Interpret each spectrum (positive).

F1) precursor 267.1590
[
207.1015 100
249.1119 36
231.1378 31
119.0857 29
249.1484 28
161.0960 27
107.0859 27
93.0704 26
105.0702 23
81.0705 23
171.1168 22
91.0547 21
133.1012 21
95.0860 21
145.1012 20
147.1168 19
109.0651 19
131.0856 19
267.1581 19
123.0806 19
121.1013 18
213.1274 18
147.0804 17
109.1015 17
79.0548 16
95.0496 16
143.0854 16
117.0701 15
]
Composition C15H23O4+; not identified further. (p = 1.00). RT 391 s.
Annotated peaks: m/z 79.0548 C6H7+ | m/z 81.0705 C6H9+ | m/z 91.0547 C7H7+ | m/z 93.0704 C7H9+ | m/z 95.0496 C6H7O+ | m/z 95.0860 C7H11+ | m/z 105.0702 C8H9+ | m/z 107.0859 C8H11+ | m/z 109.0651 C7H9O+ | m/z 109.1015 C8H13+ | m/z 117.0701 C9H9+ | m/z 119.0857 C9H11+ | m/z 143.0854 C11H11+ | m/z 147.0804 C10H11O+ | m/z 161.0960 C11H13O+ | m/z 171.1168 C13H15+ loss of C2H8O4 | m/z 207.1015 C12H15O3+ loss of C3H8O | m/z 213.1274 C15H17O+ loss of 3 H2O | m/z 231.1378 C15H19O2+ loss of 2 H2O | m/z 249.1484 C15H21O3+ loss of H2O | m/z 267.1581 precursor

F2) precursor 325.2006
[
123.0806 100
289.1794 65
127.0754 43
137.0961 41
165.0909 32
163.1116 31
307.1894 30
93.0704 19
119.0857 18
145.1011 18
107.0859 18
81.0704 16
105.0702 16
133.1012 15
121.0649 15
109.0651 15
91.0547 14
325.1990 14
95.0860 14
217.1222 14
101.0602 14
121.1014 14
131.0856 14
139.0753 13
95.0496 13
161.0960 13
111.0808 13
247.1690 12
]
Composition C18H29O5+; not identified further. (p = 1.00). RT 386 s.
Annotated peaks: m/z 81.0704 C6H9+ | m/z 91.0547 C7H7+ | m/z 93.0704 C7H9+ | m/z 95.0496 C6H7O+ | m/z 95.0860 C7H11+ | m/z 101.0602 C5H9O2+ | m/z 105.0702 C8H9+ | m/z 107.0859 C8H11+ | m/z 109.0651 C7H9O+ | m/z 111.0808 C7H11O+ | m/z 119.0857 C9H11+ | m/z 121.0649 C8H9O+ | m/z 127.0754 C7H11O2+ | m/z 137.0961 C9H13O+ | m/z 139.0753 C8H11O2+ | m/z 161.0960 C11H13O+ | m/z 163.1116 C11H15O+ | m/z 165.0909 C10H13O2+ | m/z 247.1690 C16H23O2+ loss of C2H6O3 | m/z 289.1794 C18H25O3+ loss of 2 H2O | m/z 325.1990 precursor

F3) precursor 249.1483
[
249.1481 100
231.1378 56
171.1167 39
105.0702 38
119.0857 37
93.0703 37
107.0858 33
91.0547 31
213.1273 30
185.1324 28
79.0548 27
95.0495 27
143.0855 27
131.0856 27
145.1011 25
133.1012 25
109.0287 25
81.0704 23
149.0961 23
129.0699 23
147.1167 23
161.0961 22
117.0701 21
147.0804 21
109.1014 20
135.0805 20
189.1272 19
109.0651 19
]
Composition C15H21O3+; not identified further. (p = 1.00). RT 388 s.
Annotated peaks: m/z 79.0548 C6H7+ | m/z 81.0704 C6H9+ | m/z 91.0547 C7H7+ | m/z 93.0703 C7H9+ | m/z 95.0495 C6H7O+ | m/z 105.0702 C8H9+ | m/z 107.0858 C8H11+ | m/z 109.0287 C6H5O2+ | m/z 109.0651 C7H9O+ | m/z 109.1014 C8H13+ | m/z 117.0701 C9H9+ | m/z 119.0857 C9H11+ | m/z 129.0699 C10H9+ | m/z 135.0805 C9H11O+ | m/z 143.0855 C11H11+ | m/z 147.0804 C10H11O+ | m/z 149.0961 C10H13O+ | m/z 161.0961 C11H13O+ loss of C4H8O2 | m/z 171.1167 C13H15+ loss of C2H6O3 | m/z 185.1324 C14H17+ loss of CH2O2 + H2O | m/z 189.1272 C13H17O+ loss of C2H4O2 | m/z 213.1273 C15H17O+ loss of 2 H2O | m/z 231.1378 C15H19O2+ loss of H2O | m/z 249.1481 precursor

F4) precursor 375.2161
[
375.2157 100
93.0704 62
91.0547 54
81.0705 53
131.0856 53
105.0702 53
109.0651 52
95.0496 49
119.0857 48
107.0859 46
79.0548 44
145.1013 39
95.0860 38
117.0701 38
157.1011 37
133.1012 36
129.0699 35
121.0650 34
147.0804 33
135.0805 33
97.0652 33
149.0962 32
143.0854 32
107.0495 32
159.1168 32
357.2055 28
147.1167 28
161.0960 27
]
Level 3: related to the [M+H]+ ion of Bufarenogin, CC12CCC(O)CC1CCC1C2C(=O)C(O)C2(C)C(c3ccc(=O)oc3)CCC12O, with -C2H2O (-42.0106 Da). (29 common, 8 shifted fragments) Ion C22H31O5+, neutral C22H30O5. The scaffold is a hypothesis. RT 383 s.
Annotated peaks: m/z 79.0548 C6H7+ | m/z 81.0705 C6H9+ | m/z 91.0547 C7H7+ | m/z 93.0704 C7H9+ | m/z 95.0496 C6H7O+ | m/z 95.0860 C7H11+ | m/z 105.0702 C8H9+ | m/z 107.0495 C7H7O+ | m/z 107.0859 C8H11+ | m/z 109.0651 C7H9O+ | m/z 117.0701 C9H9+ | m/z 119.0857 C9H11+ | m/z 121.0650 C8H9O+ | m/z 129.0699 C10H9+ | m/z 135.0805 C9H11O+ | m/z 143.0854 C11H11+ | m/z 147.0804 C10H11O+ | m/z 149.0962 C10H13O+ | m/z 157.1011 C12H13+ | m/z 159.1168 C12H15+ | m/z 161.0960 C11H13O+ | m/z 357.2055 C22H29O4+ loss of H2O | m/z 375.2157 precursor

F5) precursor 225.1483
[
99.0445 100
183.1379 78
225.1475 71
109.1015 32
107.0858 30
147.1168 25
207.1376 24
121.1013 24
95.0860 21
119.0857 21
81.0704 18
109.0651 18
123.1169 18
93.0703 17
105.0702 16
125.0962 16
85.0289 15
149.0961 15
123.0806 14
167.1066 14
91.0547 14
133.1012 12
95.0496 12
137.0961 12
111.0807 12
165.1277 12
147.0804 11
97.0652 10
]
C13H21O3+; most likely C13H20O3 as [M+H]+. No structure assigned. (p = 0.82). RT 389 s.
Annotated peaks: m/z 81.0704 C6H9+ | m/z 85.0289 C4H5O2+ | m/z 91.0547 C7H7+ | m/z 93.0703 C7H9+ | m/z 95.0496 C6H7O+ | m/z 95.0860 C7H11+ | m/z 97.0652 C6H9O+ | m/z 99.0445 C5H7O2+ | m/z 105.0702 C8H9+ | m/z 107.0858 C8H11+ | m/z 109.0651 C7H9O+ | m/z 109.1015 C8H13+ | m/z 111.0807 C7H11O+ | m/z 119.0857 C9H11+ | m/z 123.1169 C9H15+ | m/z 125.0962 C8H13O+ | m/z 137.0961 C9H13O+ loss of C4H8O2 | m/z 147.0804 C10H11O+ loss of C3H10O2 | m/z 149.0961 C10H13O+ loss of C3H8O2 | m/z 165.1277 C11H17O+ loss of C2H4O2 | m/z 167.1066 C10H15O2+ loss of C3H6O | m/z 183.1379 C11H19O2+ loss of C2H2O | m/z 207.1376 C13H19O2+ loss of H2O | m/z 225.1475 precursor

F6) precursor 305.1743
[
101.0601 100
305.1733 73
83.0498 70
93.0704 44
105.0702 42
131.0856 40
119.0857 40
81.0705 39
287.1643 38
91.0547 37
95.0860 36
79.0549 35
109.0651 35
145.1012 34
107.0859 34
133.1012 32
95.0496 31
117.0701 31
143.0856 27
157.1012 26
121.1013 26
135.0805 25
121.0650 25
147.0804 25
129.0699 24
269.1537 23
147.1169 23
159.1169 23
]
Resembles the [M+H]+ spectrum of Prorenoate (CC12CCC(=O)C=C1C1CC1C1C2CCC2(C)C1CCC2(O)CCC(=O)O, m/z 373.2373); the precursor differs by -C5H8. 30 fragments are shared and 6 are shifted. Likely C18H24O4, observed as [M+H]+. Treat the relationship as a lead only. RT 389 s.
Annotated peaks: m/z 79.0549 C6H7+ | m/z 81.0705 C6H9+ | m/z 83.0498 C5H7O+ | m/z 91.0547 C7H7+ | m/z 93.0704 C7H9+ | m/z 95.0860 C7H11+ | m/z 105.0702 C8H9+ | m/z 107.0859 C8H11+ | m/z 109.0651 C7H9O+ | m/z 117.0701 C9H9+ | m/z 119.0857 C9H11+ | m/z 121.0650 C8H9O+ | m/z 129.0699 C10H9+ | m/z 135.0805 C9H11O+ | m/z 143.0856 C11H11+ | m/z 147.0804 C10H11O+ | m/z 157.1012 C12H13+ | m/z 159.1169 C12H15+ | m/z 269.1537 C18H21O2+ loss of 2 H2O | m/z 287.1643 C18H23O3+ loss of H2O | m/z 305.1733 precursor

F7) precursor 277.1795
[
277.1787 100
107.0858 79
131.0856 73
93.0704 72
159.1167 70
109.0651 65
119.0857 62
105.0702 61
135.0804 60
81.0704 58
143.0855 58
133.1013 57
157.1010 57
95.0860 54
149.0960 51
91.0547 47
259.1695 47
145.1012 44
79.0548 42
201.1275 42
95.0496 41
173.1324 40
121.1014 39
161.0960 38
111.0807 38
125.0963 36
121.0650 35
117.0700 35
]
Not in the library, but it fragments like 8-[3-oxo-2-[(E)-pent-2-enyl]cyclopenten-1-yl]octanoic acid (CCC=CCC1=C(CCCCCCCC(=O)O)CCC1=O) offset by -16.0313 = -CH4. 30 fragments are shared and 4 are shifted. So [M+H]+ of C17H24O3. The link is tentative. RT 389 s.
Annotated peaks: m/z 79.0548 C6H7+ | m/z 81.0704 C6H9+ | m/z 91.0547 C7H7+ | m/z 93.0704 C7H9+ | m/z 95.0496 C6H7O+ | m/z 95.0860 C7H11+ | m/z 105.0702 C8H9+ | m/z 107.0858 C8H11+ | m/z 109.0651 C7H9O+ | m/z 117.0700 C9H9+ | m/z 119.0857 C9H11+ | m/z 121.0650 C8H9O+ | m/z 135.0804 C9H11O+ | m/z 143.0855 C11H11+ | m/z 149.0960 C10H13O+ | m/z 157.1010 C12H13+ | m/z 159.1167 C12H15+ | m/z 161.0960 C11H13O+ | m/z 173.1324 C13H17+ | m/z 201.1275 C14H17O+ loss of C3H8O2 | m/z 259.1695 C17H23O2+ loss of H2O | m/z 277.1787 precursor

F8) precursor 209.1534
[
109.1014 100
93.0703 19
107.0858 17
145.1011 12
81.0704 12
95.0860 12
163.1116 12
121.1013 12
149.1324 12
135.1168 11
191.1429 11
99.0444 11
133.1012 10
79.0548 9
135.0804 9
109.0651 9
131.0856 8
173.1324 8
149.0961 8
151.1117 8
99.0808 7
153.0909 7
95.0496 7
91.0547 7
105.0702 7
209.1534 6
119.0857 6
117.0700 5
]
Composition C13H21O2+; not identified further. (p = 1.00). RT 392 s.
Annotated peaks: m/z 79.0548 C6H7+ | m/z 81.0704 C6H9+ | m/z 91.0547 C7H7+ | m/z 93.0703 C7H9+ | m/z 95.0496 C6H7O+ | m/z 95.0860 C7H11+ | m/z 99.0444 C5H7O2+ | m/z 99.0808 C6H11O+ | m/z 105.0702 C8H9+ | m/z 107.0858 C8H11+ | m/z 109.0651 C7H9O+ | m/z 109.1014 C8H13+ | m/z 119.0857 C9H11+ loss of C4H10O2 | m/z 135.0804 C9H11O+ loss of C4H10O | m/z 135.1168 C10H15+ loss of C3H6O2 | m/z 149.0961 C10H13O+ loss of C3H8O | m/z 149.1324 C11H17+ loss of C2H4O2 | m/z 151.1117 C10H15O+ loss of C3H6O | m/z 153.0909 C9H13O2+ loss of C4H8 | m/z 163.1116 C11H15O+ loss of C2H6O | m/z 173.1324 C13H17+ loss of 2 H2O | m/z 191.1429 C13H19O+ loss of H2O | m/z 209.1534 precursor

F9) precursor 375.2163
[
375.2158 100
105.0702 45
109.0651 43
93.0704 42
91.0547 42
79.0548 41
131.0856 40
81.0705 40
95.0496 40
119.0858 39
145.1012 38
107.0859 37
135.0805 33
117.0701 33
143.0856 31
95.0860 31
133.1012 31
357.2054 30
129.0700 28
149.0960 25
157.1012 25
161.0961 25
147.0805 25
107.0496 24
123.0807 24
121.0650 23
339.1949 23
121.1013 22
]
Level 3: related to the [M+H]+ ion of Bufarenogin, CC12CCC(O)CC1CCC1C2C(=O)C(O)C2(C)C(c3ccc(=O)oc3)CCC12O, with -C2H2O (-42.0106 Da). (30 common, 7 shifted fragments) Ion C22H31O5+, neutral C22H30O5. The formula is firmer than the structure. RT 389 s.
Annotated peaks: m/z 79.0548 C6H7+ | m/z 81.0705 C6H9+ | m/z 91.0547 C7H7+ | m/z 93.0704 C7H9+ | m/z 95.0496 C6H7O+ | m/z 95.0860 C7H11+ | m/z 105.0702 C8H9+ | m/z 107.0496 C7H7O+ | m/z 107.0859 C8H11+ | m/z 109.0651 C7H9O+ | m/z 117.0701 C9H9+ | m/z 119.0858 C9H11+ | m/z 121.0650 C8H9O+ | m/z 129.0700 C10H9+ | m/z 135.0805 C9H11O+ | m/z 143.0856 C11H11+ | m/z 147.0805 C10H11O+ | m/z 149.0960 C10H13O+ | m/z 157.1012 C12H13+ | m/z 161.0961 C11H13O+ | m/z 357.2054 C22H29O4+ loss of H2O | m/z 375.2158 precursor

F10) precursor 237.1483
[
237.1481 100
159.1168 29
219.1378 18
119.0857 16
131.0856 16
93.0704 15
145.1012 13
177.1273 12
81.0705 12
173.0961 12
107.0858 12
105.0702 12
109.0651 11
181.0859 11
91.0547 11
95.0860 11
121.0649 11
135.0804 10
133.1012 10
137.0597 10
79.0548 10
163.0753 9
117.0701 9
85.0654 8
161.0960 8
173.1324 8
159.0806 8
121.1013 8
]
C14H21O3+; most likely C14H20O3 as [M+H]+. No structure assigned. (p = 0.84). RT 391 s.
Annotated peaks: m/z 79.0548 C6H7+ | m/z 81.0705 C6H9+ | m/z 85.0654 C5H9O+ | m/z 91.0547 C7H7+ | m/z 93.0704 C7H9+ | m/z 95.0860 C7H11+ | m/z 105.0702 C8H9+ | m/z 107.0858 C8H11+ | m/z 109.0651 C7H9O+ | m/z 117.0701 C9H9+ | m/z 119.0857 C9H11+ | m/z 121.0649 C8H9O+ | m/z 135.0804 C9H11O+ | m/z 137.0597 C8H9O2+ | m/z 159.0806 C11H11O+ loss of C3H10O2 | m/z 159.1168 C12H15+ loss of C2H6O3 | m/z 161.0960 C11H13O+ loss of C3H8O2 | m/z 163.0753 C10H11O2+ loss of C4H10O | m/z 173.0961 C12H13O+ loss of C2H8O2 | m/z 173.1324 C13H17+ loss of CH2O2 + H2O | m/z 177.1273 C12H17O+ loss of C2H4O2 | m/z 181.0859 C10H13O3+ loss of C4H8 | m/z 219.1378 C14H19O2+ loss of H2O | m/z 237.1481 precursor

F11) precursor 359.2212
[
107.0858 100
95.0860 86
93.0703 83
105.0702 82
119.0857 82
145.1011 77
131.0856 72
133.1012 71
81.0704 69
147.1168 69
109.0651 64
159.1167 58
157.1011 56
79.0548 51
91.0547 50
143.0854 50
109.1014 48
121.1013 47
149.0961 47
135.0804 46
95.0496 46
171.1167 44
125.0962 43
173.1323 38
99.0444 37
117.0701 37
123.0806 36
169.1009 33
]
Composition C22H31O4+; not identified further. (p = 0.99). RT 392 s.
Annotated peaks: m/z 79.0548 C6H7+ | m/z 81.0704 C6H9+ | m/z 91.0547 C7H7+ | m/z 93.0703 C7H9+ | m/z 95.0496 C6H7O+ | m/z 95.0860 C7H11+ | m/z 99.0444 C5H7O2+ | m/z 105.0702 C8H9+ | m/z 107.0858 C8H11+ | m/z 109.0651 C7H9O+ | m/z 109.1014 C8H13+ | m/z 117.0701 C9H9+ | m/z 119.0857 C9H11+ | m/z 125.0962 C8H13O+ | m/z 135.0804 C9H11O+ | m/z 143.0854 C11H11+ | m/z 149.0961 C10H13O+ | m/z 157.1011 C12H13+ | m/z 159.1167 C12H15+ | m/z 169.1009 C13H13+ | m/z 171.1167 C13H15+ | m/z 173.1323 C13H17+

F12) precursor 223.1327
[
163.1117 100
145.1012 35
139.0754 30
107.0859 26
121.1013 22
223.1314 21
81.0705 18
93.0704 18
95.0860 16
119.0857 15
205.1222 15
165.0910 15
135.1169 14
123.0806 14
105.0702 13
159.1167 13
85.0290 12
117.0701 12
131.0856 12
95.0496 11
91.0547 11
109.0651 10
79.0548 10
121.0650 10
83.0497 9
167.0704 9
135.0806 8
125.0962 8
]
Composition C13H19O3+; not identified further. (p = 1.00). RT 390 s.
Annotated peaks: m/z 79.0548 C6H7+ | m/z 81.0705 C6H9+ | m/z 83.0497 C5H7O+ | m/z 85.0290 C4H5O2+ | m/z 91.0547 C7H7+ | m/z 93.0704 C7H9+ | m/z 95.0496 C6H7O+ | m/z 95.0860 C7H11+ | m/z 105.0702 C8H9+ | m/z 107.0859 C8H11+ | m/z 109.0651 C7H9O+ | m/z 117.0701 C9H9+ | m/z 119.0857 C9H11+ | m/z 121.0650 C8H9O+ | m/z 125.0962 C8H13O+ loss of C5H6O2 | m/z 135.0806 C9H11O+ loss of C4H8O2 | m/z 135.1169 C10H15+ loss of C3H4O3 | m/z 139.0754 C8H11O2+ loss of C5H8O | m/z 159.1167 C12H15+ loss of CH2O2 + H2O | m/z 163.1117 C11H15O+ loss of C2H4O2 | m/z 165.0910 C10H13O2+ loss of C3H6O | m/z 167.0704 C9H11O3+ loss of C4H8 | m/z 205.1222 C13H17O2+ loss of H2O | m/z 223.1314 precursor

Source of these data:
Source given for the study: environmental samples
Mass spectrometer: Q Exactive
Run details: material: seawater dissolved organic matter; extract: PPL solid-phase extraction; setting: sea foam
Title: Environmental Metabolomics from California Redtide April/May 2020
